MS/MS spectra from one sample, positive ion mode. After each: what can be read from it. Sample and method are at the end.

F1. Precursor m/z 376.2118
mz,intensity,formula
135.0804,66,C9H11O+
161.0961,16,C11H13O+
169.0777,4,
173.0959,7,C12H13O+
191.1065,100,C12H15O2+
209.1173,70,C12H17O3+
353.9808,4,
363.1818,5,
Result: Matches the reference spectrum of Bisphenol A (2,3-dihydroxypropyl) glycidyl ether. Formula C21H26O5, ion [M+NH4]+, structure CC(C)(c1ccc(OCC(O)CO)cc1)c1ccc(OCC2CO2)cc1. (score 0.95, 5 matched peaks). tR 216 s.

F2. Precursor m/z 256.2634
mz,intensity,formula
76.0064,4,
88.0764,10,C4H10NO+
104.0740,4,
256.2632,100,precursor
Result: Composition C16H34NO+; not identified further. tR 210 s.
Ranked candidates for C16H33NO [M+H]+: Palmitamide, CCCCCCCCCCCCCCCC(N)=O (0.14) | none of these (0.86)

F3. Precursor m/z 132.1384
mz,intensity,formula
58.0660,4,C3H8N+
72.0816,18,C4H10N+
86.0971,76,C5H12N+
90.0919,29,C4H12NO+
100.1127,5,C6H14N+
114.1281,5,C7H16N+
115.1358,8,
132.1384,100,precursor
Result: Composition C7H18NO+; not identified further. Class: Organonitrogen compounds. tR 218 s.

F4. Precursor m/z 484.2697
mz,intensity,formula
71.9014,7,
85.0194,8,
91.0548,27,C7H7+
107.0387,8,
135.0803,61,C9H11O+
161.8241,8,
209.1172,100,C12H17O3+
286.0177,9,
369.4055,9,
Result: Ion C28H38NO6+, likely [M+NH4]+ of C28H34O6; structure open. tR 207 s.
Ranked candidates for C28H34O6 [M+NH4]+: CC(C)(c1ccc(OCC(O)CO)cc1)c1ccc(OCC(O)COCc2ccccc2)cc1 (in silico) (0.22) | none of these (0.78)

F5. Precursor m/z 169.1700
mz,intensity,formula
68.9528,3,
71.0862,9,C5H11+
72.0815,9,C4H10N+
84.0813,4,C5H10N+
86.0970,28,C5H12N+
100.1125,7,C6H14N+
169.1700,100,precursor
Result: Composition C10H21N2+; not identified further. tR 215 s.

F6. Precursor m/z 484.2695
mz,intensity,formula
51.0621,5,
75.9813,5,
91.0549,14,C7H7+
135.0806,48,C9H11O+
137.9420,5,
209.1172,100,C12H17O3+
Result: Ion C28H38NO6+, likely [M+NH4]+ of C28H34O6; structure open. tR 216 s.
Ranked candidates for C28H34O6 [M+NH4]+: CC(C)(c1ccc(OCC(O)CO)cc1)c1ccc(OCC(O)COCc2ccccc2)cc1 (in silico) (0.22) | none of these (0.78)

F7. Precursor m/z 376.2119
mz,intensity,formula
108.0533,5,
135.0804,69,C9H11O+
143.9923,5,
161.0958,12,C11H13O+
173.0966,11,C12H13O+
191.1066,100,C12H15O2+
199.9106,5,
201.9227,6,
209.1171,74,C12H17O3+
Result: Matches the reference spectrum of Bisphenol A (2,3-dihydroxypropyl) glycidyl ether. Formula C21H26O5, ion [M+NH4]+, structure CC(C)(c1ccc(OCC(O)CO)cc1)c1ccc(OCC2CO2)cc1. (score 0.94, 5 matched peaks). tR 207 s.

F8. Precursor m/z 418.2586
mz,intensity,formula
81.9861,6,
102.0498,6,
117.0550,23,C5H9O3+
135.0803,58,C9H11O+
161.0961,9,C11H13O+
173.0954,7,
191.1066,100,C12H15O2+
209.1167,53,C12H17O3+
313.7143,10,
Result: Composition C24H36NO5+; not identified further. Class: Benzene and substituted derivatives. tR 218 s.

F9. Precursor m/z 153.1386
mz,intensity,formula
83.0607,1,C4H7N2+
124.0995,2,
153.1385,100,precursor
Result: Composition C9H17N2+; not identified further. tR 226 s.

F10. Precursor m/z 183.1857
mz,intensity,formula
57.0707,7,C4H9+
67.9096,2,
71.0863,16,C5H11+
84.0813,6,C5H10N+
86.0970,16,C5H12N+
98.0969,2,C6H12N+
100.1125,21,C6H14N+
113.1074,2,C6H13N2+
122.1513,2,
142.1424,2,
153.8898,2,
160.0451,7,
178.0559,4,
183.1855,100,precursor
Result: Composition C11H23N2+; not identified further. tR 214 s.

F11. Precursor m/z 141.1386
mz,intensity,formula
56.0503,7,C3H6N+
58.0661,35,C3H8N+
81.0450,5,
84.0815,13,C5H10N+
95.0859,7,C7H11+
124.1129,6,C8H14N+
141.1386,100,precursor
Result: Composition C8H17N2+; not identified further. tR 219 s.

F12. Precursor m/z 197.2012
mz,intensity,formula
55.0551,2,C4H7+
71.0864,15,C5H11+
98.0969,9,C6H12N+
100.1124,17,C6H14N+
127.1230,7,C7H15N2+
197.2011,100,precursor
Result: Composition C12H25N2+; not identified further. tR 224 s.

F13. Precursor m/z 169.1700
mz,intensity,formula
70.0660,4,C4H8N+
71.0864,10,C5H11+
79.9614,5,
86.0970,36,C5H12N+
100.1123,13,C6H14N+
106.0922,5,
124.8345,4,
169.1698,100,precursor
Result: Ion C10H21N2+, likely [M+H]+ of C10H20N2; structure open. tR 206 s.

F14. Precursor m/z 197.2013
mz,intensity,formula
57.0708,2,C4H9+
71.0863,19,C5H11+
97.8821,1,
98.0969,7,C6H12N+
100.1125,17,C6H14N+
127.1226,6,C7H15N2+
128.0002,2,
130.1720,1,
174.0061,2,
197.2011,100,precursor
Result: Composition C12H25N2+; not identified further. tR 215 s.

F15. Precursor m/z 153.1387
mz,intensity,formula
83.0610,2,C4H7N2+
110.0839,2,
123.0922,1,C7H11N2+
124.0996,3,
153.1386,100,precursor
Result: Composition C9H17N2+; not identified further. tR 216 s.

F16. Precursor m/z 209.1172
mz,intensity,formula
107.0496,6,C7H7O+
135.0805,100,C9H11O+
149.0233,37,
167.0553,31,
209.1171,18,precursor
Result: Composition C12H17O3+; not identified further. Possibly formed in the source. tR 208 s.

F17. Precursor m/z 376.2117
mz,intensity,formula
135.0804,60,C9H11O+
161.0961,14,C11H13O+
173.0958,5,C12H13O+
191.1066,100,C12H15O2+
209.1170,68,C12H17O3+
222.1607,3,
Result: Neutral formula C21H26O5 ([M+NH4]+); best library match Bisphenol A (2,3-dihydroxypropyl) glycidyl ether, SMILES CC(C)(c1ccc(OCC(O)CO)cc1)c1ccc(OCC2CO2)cc1. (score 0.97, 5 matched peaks). tR 225 s.

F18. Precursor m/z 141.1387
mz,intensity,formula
56.0504,11,C3H6N+
58.0660,51,C3H8N+
84.0816,6,C5H10N+
141.1386,100,precursor
Result: Composition C8H17N2+; not identified further. tR 209 s.

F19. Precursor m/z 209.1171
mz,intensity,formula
107.0494,7,C7H7O+
135.0804,100,C9H11O+
149.0233,25,
167.0554,13,
209.1173,21,precursor
Result: Composition C12H17O3+; not identified further. Possibly formed in the source. tR 226 s.

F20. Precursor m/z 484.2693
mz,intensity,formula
91.0549,10,C7H7+
123.8472,5,
135.0805,54,C9H11O+
180.1169,5,
209.1172,100,C12H17O3+
354.9868,5,
457.9984,5,
Result: Ion C28H38NO6+, likely [M+NH4]+ of C28H34O6; structure open. tR 225 s.
Ranked candidates for C28H34O6 [M+NH4]+: CC(C)(c1ccc(OCC(O)CO)cc1)c1ccc(OCC(O)COCc2ccccc2)cc1 (in silico) (0.22) | none of these (0.78)

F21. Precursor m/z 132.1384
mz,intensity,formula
58.0660,4,C3H8N+
72.0815,21,C4H10N+
86.0970,76,C5H12N+
90.0919,29,C4H12NO+
100.1124,5,C6H14N+
114.1280,6,C7H16N+
115.1359,6,
132.1383,100,precursor
Result: Composition C7H18NO+; not identified further. tR 209 s.

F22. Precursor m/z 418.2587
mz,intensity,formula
117.0551,25,C5H9O3+
135.0804,60,C9H11O+
177.9071,10,
191.1064,100,C12H15O2+
209.1170,44,C12H17O3+
Result: Ion C24H36NO5+, likely [M+NH4]+ of C24H32O5; structure open. tR 208 s.
Ranked candidates for C24H32O5 [M+NH4]+: CCCOCC(O)COc1ccc(C(C)(C)c2ccc(OCC3CO3)cc2)cc1 (0.27) | CC(C)OCC(O)COc1ccc(C(C)(C)c2ccc(OCC3CO3)cc2)cc1 (in silico) (0.16) | none of these (0.57)

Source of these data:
Organism or sample type: Homo sapiens
MS platform: Thermo Scientific Q Exactive Orbitrap
Run details: time: 12 months after transplantation; material: cerebrospinal fluid; treatment: intracerebroventricular transplantation of allogeneic neural stem cells; method: lipidomics positive mode; clinical group: secondary progressive multiple sclerosis; time group: FU12
Dataset: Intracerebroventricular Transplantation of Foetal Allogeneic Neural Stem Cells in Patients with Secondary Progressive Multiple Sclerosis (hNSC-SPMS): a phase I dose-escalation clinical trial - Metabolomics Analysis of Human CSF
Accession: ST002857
